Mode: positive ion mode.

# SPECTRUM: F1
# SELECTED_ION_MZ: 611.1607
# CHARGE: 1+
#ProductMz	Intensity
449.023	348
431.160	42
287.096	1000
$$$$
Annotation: Ion formula C27H31O16+; adduct and structure open. It comes off at 42.1 min. Collision energy 35.
Peak formulas, by exact mass: 287.096: C9H19O10+

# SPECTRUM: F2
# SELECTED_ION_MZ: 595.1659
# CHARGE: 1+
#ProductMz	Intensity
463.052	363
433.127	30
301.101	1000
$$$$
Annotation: Ion formula C27H31O15+; adduct and structure open. It comes off at 47.5 min. Collision energy 35.
Peak formulas, by exact mass: 463.052: C20H15O13+; 301.101: C24H13+

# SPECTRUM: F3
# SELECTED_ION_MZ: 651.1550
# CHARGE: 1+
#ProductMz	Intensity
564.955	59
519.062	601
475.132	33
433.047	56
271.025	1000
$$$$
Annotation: Formula C29H30O17 ([M+H]+), rings plus double bonds: 15. No structure assigned. It comes off at 48.8 min. Collision energy 35.
Peak formulas, by exact mass: 519.062: C19H19O17+; 433.047: C12H17O17+

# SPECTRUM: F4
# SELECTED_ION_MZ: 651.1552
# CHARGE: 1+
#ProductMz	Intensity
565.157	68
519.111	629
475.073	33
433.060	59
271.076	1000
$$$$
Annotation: Formula only (level 4): C29H30O17, [M+H]+. It comes off at 50.8 min. Collision energy 35.
Peak formulas, by exact mass: 565.157: C26H29O14+ (C3H2O3 lost); 519.111: C24H23O13+; 433.060: C16H17O14+; 271.076: C19H11O2+

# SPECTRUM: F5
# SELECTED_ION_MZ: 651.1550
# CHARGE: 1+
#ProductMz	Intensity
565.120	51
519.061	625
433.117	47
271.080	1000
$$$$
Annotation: C29H31O17+ fits the precursor and fragments; [M+H]+ of C29H30O17. Structure not assigned. It comes off at 57.6 min. Collision energy 35.
Peak formulas, by exact mass: 565.120: C25H25O15+ (C4H6O2 lost); 519.061: C19H19O17+; 271.080: C12H15O7+

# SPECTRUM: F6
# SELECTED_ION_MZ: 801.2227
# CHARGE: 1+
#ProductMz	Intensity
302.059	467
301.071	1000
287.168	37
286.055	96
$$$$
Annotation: Ion formula C38H41O19+; adduct and structure open. It comes off at 59.3 min. Collision energy 35.
Peak formulas, by exact mass: 302.059: C19H10O4+•; 301.071: C16H13O6+

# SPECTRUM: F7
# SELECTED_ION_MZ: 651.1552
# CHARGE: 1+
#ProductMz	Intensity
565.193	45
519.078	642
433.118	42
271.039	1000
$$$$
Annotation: C29H31O17+ fits the precursor and fragments; [M+H]+ of C29H30O17. Structure not assigned. It comes off at 82.0 min. Collision energy 35.
Peak formulas, by exact mass: 519.078: C23H19O14+

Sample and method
Listed for the study as a whole: Petroselinum crispum, blank sample
Mass spectrometer: LTQ-FT (Thermo Fisher Scientific)
Sample metadata: treatment: greenhouse grown; tissue: shoot; organism: Petroselinum crispum; cultivar: Paramount
Title: LC-MS analysis of parsley
Accession: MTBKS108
